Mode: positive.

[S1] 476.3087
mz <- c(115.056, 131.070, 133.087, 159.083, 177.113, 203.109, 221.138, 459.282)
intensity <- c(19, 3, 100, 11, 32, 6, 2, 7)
ann <- c(NA, NA, "C6H13O3+ from *CCOCCOCCO", NA, "C8H17O4+ from *CCOCCOCCOCCO", NA, NA, "C20H43O11+ (NH3 lost)")
ID: Best structure, with high confidence: decaethylene glycol, OCCOCCOCCOCCOCCOCCOCCOCCOCCOCCO (C20H42O11, [M+NH4]+). Likely class: Organooxygen compounds. (p = 0.91). Retention time: 147 s.
Chance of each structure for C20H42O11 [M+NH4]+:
decaethylene glycol, OCCOCCOCCOCCOCCOCCOCCOCCOCCOCCO (0.91)
other (0.09)

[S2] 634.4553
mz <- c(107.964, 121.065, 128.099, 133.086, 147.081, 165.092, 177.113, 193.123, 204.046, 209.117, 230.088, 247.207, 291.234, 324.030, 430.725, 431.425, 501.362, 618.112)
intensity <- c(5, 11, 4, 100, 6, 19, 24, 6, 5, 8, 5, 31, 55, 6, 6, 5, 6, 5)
ann <- c(NA, "C8H9O+", NA, "C6H13O3+", "C10H11O+", "C10H13O2+", "C8H17O4+", "C12H17O2+", NA, "C12H17O3+", "C6H16NO8+", "C17H27O+", "C19H31O2+", NA, NA, "C30H55O+", NA, NA)
ID: [M+NH4]+ of C33H60O10: Nonoxynol-9, CCCCCCCCCc1ccc(OCCOCCOCCOCCOCCOCCOCCOCCOCCO)cc1, or an isomer much like it. Likely class: Phenol ethers. (p = 0.98). Retention time: 342 s.
Chance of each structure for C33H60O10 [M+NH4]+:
Nonoxynol-9, CCCCCCCCCc1ccc(OCCOCCOCCOCCOCCOCCOCCOCCOCCO)cc1 (0.37)
CCC(C)CC(C)(CC)c1ccc(OCCOCCOCCOCCOCCOCCOCCOCCOCCO)cc1 (0.06)
CCC(C)CCC(CC)c1ccc(OCCOCCOCCOCCOCCOCCOCCOCCOCCO)cc1 (0.05)
CCCCCCC(C)(C)c1ccc(OCCOCCOCCOCCOCCOCCOCCOCCOCCO)cc1 (0.04)
other (0.48)

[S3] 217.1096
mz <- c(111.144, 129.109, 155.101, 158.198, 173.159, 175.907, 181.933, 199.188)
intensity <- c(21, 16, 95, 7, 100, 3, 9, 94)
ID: Not annotated. Retention time: 27 s.

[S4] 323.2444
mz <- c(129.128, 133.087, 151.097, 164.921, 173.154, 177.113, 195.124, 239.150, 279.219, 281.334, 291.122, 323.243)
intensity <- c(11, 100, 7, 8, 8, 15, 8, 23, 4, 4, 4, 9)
ann <- c("C8H17O+ (C8H18O5 lost)", "C6H13O3+ (C10H22O3 lost)", "C6H15O4+ (C10H20O2 lost)", NA, "C10H21O2+ (C6H14O4 lost)", "C8H17O4+ (C8H18O2 lost)", "C8H19O5+ (C8H16O lost)", "C10H23O6+ (C6H12 lost)", NA, NA, NA, "precursor")
ID: C16H35O6+; most likely C16H34O6 as [M+H]+. No structure assigned. Likely class: Organooxygen compounds. (p = 0.99). Retention time: 220 s.
Chance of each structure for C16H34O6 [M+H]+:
2-[2-[2-[2-(2-hexoxyethoxy)ethoxy]ethoxy]ethoxy]ethanol, CCCCCCOCCOCCOCCOCCOCCO (0.30)
CCC(C)CCOCCOCCOCCOCCOCCO (0.20)
CC(C)CCCOCCOCCOCCOCCOCCO (0.06)
other (0.44)

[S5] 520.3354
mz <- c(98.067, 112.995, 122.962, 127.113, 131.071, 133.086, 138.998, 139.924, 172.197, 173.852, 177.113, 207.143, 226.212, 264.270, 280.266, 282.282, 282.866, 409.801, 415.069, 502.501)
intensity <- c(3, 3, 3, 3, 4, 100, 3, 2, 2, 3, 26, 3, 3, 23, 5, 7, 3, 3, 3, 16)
ann <- c(NA, NA, NA, NA, "C6H11O3+", "C6H13O3+", NA, NA, NA, NA, "C8H17O4+", NA, NA, "C18H34N+", NA, NA, NA, NA, NA, NA)
ID: The ion is C22H50NO12+. Likely class: Organooxygen compounds. (p = 0.99). Retention time: 137 s.

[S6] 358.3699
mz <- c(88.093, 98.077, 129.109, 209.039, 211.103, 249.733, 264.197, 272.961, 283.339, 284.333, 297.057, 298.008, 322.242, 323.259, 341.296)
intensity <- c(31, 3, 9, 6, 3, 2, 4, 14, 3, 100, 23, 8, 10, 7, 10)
ann <- c(NA, NA, NA, NA, NA, NA, NA, NA, NA, "C19H42N+ (C3H6O2 lost)", NA, NA, NA, NA, NA)
ID: The ion is C22H48NO2+. (p = 0.93). Retention time: 15 s.

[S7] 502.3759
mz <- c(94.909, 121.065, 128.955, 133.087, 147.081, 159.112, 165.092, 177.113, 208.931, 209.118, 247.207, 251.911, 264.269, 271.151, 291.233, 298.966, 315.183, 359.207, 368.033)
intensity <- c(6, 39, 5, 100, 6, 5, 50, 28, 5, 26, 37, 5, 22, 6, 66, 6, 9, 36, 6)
ann <- c(NA, "C8H9O+", NA, NA, "C10H11O+", NA, "C10H13O2+", NA, NA, "C12H17O3+", "C17H27O+", NA, "C18H34N+", NA, NA, NA, NA, "C18H31O7+ (C9H21N lost)", NA)
ID: The ion is C27H52NO7+. Likely class: Benzene and substituted derivatives. (p = 1.00). Retention time: 339 s.

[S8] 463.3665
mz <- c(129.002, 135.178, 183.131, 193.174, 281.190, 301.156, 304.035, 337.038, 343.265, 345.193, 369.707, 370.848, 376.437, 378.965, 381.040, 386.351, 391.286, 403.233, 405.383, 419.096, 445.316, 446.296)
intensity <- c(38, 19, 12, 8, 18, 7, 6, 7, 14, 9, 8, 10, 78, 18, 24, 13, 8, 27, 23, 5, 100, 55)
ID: No confident match or formula. Retention time: 230 s.

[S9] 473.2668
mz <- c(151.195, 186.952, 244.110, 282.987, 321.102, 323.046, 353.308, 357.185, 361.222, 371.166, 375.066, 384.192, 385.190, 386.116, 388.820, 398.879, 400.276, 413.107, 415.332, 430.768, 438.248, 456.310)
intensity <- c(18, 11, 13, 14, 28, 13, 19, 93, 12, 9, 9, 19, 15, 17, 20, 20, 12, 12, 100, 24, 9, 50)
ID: Not annotated. Retention time: 255 s.

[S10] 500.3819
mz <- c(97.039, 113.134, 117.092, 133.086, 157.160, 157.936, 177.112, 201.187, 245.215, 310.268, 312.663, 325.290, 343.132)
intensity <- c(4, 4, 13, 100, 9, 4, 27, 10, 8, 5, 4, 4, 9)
ann <- c(NA, "C8H17+", "C6H13O2+", "C6H13O3+", "C10H21O+", NA, "C8H17O4+", NA, NA, NA, NA, NA, NA)
ID: C24H54NO9+; most likely C24H50O9 as [M+NH4]+. No structure assigned. Likely class: Organooxygen compounds. (p = 0.97). Retention time: 270 s.
Chance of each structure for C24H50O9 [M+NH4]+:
CCCCCCCCOCCOCCOCCOCCOCCOCCOCCOCCO (0.47)
CCCCC(CC)COCCOCCOCCOCCOCCOCCOCCOCCO (0.09)
other (0.44)

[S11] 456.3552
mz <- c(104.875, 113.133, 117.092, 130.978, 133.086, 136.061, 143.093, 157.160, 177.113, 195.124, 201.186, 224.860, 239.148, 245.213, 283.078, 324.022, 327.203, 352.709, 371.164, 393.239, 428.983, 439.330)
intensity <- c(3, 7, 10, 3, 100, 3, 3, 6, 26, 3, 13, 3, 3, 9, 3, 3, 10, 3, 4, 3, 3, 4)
ann <- c(NA, "C8H17+", "C6H13O2+", NA, "C6H13O3+", NA, NA, "C10H21O+", "C8H17O4+", NA, "C12H25O2+", NA, NA, NA, NA, NA, "C14H31O8+ (C8H19N lost)", NA, NA, NA, NA, NA)
ID: C22H50NO8+; most likely C22H46O8 as [M+NH4]+. No structure assigned. Likely class: Organooxygen compounds. (p = 0.98). Retention time: 276 s.
Chance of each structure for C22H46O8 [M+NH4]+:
CCCCCCCCOCCOCCOCCOCCOCCOCCOCCO (0.30)
CCCCC(CC)COCCOCCOCCOCCOCCOCCOCCO (0.04)
other (0.66)

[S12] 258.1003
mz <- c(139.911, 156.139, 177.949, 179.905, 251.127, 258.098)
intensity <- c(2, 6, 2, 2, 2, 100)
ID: Unassigned. Retention time: 188 s.

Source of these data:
Source: Homo sapiens
MS platform: LTQ Orbitrap Velos
Strain: HEK293T
Treatment: viral protein orf9c plasmid
Time: 48 h
Material: cells
Project: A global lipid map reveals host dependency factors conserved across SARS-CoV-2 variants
